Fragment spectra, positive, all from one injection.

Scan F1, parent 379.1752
149.0594 100 "C9H9O2+"
191.0699 53 "C11H11O3+"
203.1062 54 "C13H15O2+"
221.1168 49 "C13H17O3+"
227.1061 60 "C15H15O2+"
245.1167 48 "C15H17O3+"
255.1012 58
273.1117 74 "C16H17O4+"
287.1273 85 "C17H19O4+"
305.1378 47 "C17H21O5+"
319.1534 45 "C18H23O5+"
329.1741 47
361.2006 88
379.1744 76 "C20H27O7+ precursor"
-> Ion formula C20H27O7+; adduct and structure open. Retention 8.4 min.

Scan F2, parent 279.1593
131.0853 33 "C10H11+"
135.0802 24 "C9H11O+"
145.1009 34 "C11H13+"
159.0802 32 "C11H11O+"
163.0751 78 "C10H11O2+"
173.0958 28 "C12H13O+"
173.1321 28 "C13H17+"
201.1270 81 "C14H17O+"
205.0856 22 "C12H13O3+"
219.1012 37 "C13H15O3+"
219.1376 58 "C14H19O2+"
229.1217 41 "C15H17O2+"
247.1324 100 "C15H19O3+"
279.1576 83 "C16H23O4+ precursor"
-> Ion formula C16H23O4+; adduct and structure open. Retention 8.4 min.

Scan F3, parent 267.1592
95.0489 47 "C6H7O+"
103.0387 27 "C4H7O3+"
107.0853 27 "C8H11+"
119.0853 31 "C9H11+"
123.0438 30 "C7H7O2+"
147.0802 28 "C10H11O+"
153.0908 44 "C9H13O2+"
161.0959 25 "C11H13O+"
165.1272 83 "C11H17O+"
193.0856 34 "C11H13O3+"
207.1013 29 "C12H15O3+"
231.1376 32 "C15H19O2+"
249.1482 67 "C15H21O3+"
267.1587 100 "C15H23O4+ precursor"
-> Ion formula C15H23O4+; adduct and structure open. Retention 8.4 min.

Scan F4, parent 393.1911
227.1064 25 "C15H15O2+"
241.1218 26 "C16H17O2+"
255.1376 24 "C17H19O2+"
273.1480 29 "C17H21O3+"
283.1326 29 "C18H19O3+"
287.1275 24 "C17H19O4+"
301.1065 23
301.1430 35 "C18H21O4+"
315.1587 40 "C19H23O4+"
333.1693 34 "C19H25O5+"
343.1536 34 "C20H23O5+"
361.1643 44 "C20H25O6+"
375.1798 25 "C21H27O6+"
393.1901 100 "C21H29O7+ precursor"
-> Likely formula C21H28O7 ([M+H]+, ion C21H29O7+). Retention 8.4 min.

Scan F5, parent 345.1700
211.1115 19 "C15H15O+"
225.0907 15 "C15H13O2+"
225.1271 21 "C16H17O+"
239.1427 18 "C17H19O+"
253.1221 17 "C17H17O2+"
257.1532 18 "C17H21O2+"
267.1377 21 "C18H19O2+"
271.1326 19 "C17H19O3+"
285.1117 20 "C17H17O4+"
285.1483 37 "C18H21O3+"
299.1639 35 "C19H23O3+"
313.1432 20 "C19H21O4+"
327.1588 34 "C20H23O4+"
345.1692 100 "C20H25O5+ precursor"
-> Ion formula C20H25O5+; adduct and structure open. Retention 8.4 min.

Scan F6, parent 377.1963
257.1169 30 "C16H17O3+"
271.1326 25 "C17H19O3+"
285.1119 28
285.1482 35 "C18H21O3+"
299.1276 23 "C18H19O4+"
299.1639 52 "C19H23O3+"
303.1588 31 "C18H23O4+"
317.1380 35 "C18H21O5+"
317.1743 32 "C19H25O4+"
327.1588 49 "C20H23O4+"
345.1330 28
345.1695 59 "C20H25O5+"
359.1849 33 "C21H27O5+"
377.1954 100 "C21H29O6+ precursor"
-> Likely formula C21H28O6 ([M+H]+, ion C21H29O6+). Retention 8.4 min.

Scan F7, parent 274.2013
57.0335 17 "C3H5O+"
95.0853 6 "C7H11+"
105.0698 6 "C8H9+"
107.0854 8 "C8H11+"
111.0440 6 "C6H7O2+"
125.0960 10 "C8H13O+"
133.1011 7 "C10H13+"
151.1116 9
161.1324 10 "C12H17+"
179.1429 12 "C12H19O+"
197.1535 66 "C12H21O2+"
207.1377 11 "C13H19O2+"
214.1223 8
225.1483 100 "C13H21O3+"
-> Likely formula C14H24O4 ([M+NH4]+, ion C14H28NO4+). Retention 8.4 min.

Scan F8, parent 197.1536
57.0333 100 "C3H5O+"
67.0539 50 "C5H7+"
81.0695 41 "C6H9+"
95.0852 45 "C7H11+"
109.1009 37 "C8H13+"
119.0852 48 "C9H11+"
123.0801 51 "C8H11O+"
137.0959 48 "C9H13O+"
141.0696 35
154.0775 38
155.0853 41
167.0853 33
169.1008 59
182.1088 44
-> Ion formula C12H21O2+; adduct and structure open. Retention 8.4 min.

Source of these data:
Mass spectrometer: Orbitrap Fusion Lumos
Study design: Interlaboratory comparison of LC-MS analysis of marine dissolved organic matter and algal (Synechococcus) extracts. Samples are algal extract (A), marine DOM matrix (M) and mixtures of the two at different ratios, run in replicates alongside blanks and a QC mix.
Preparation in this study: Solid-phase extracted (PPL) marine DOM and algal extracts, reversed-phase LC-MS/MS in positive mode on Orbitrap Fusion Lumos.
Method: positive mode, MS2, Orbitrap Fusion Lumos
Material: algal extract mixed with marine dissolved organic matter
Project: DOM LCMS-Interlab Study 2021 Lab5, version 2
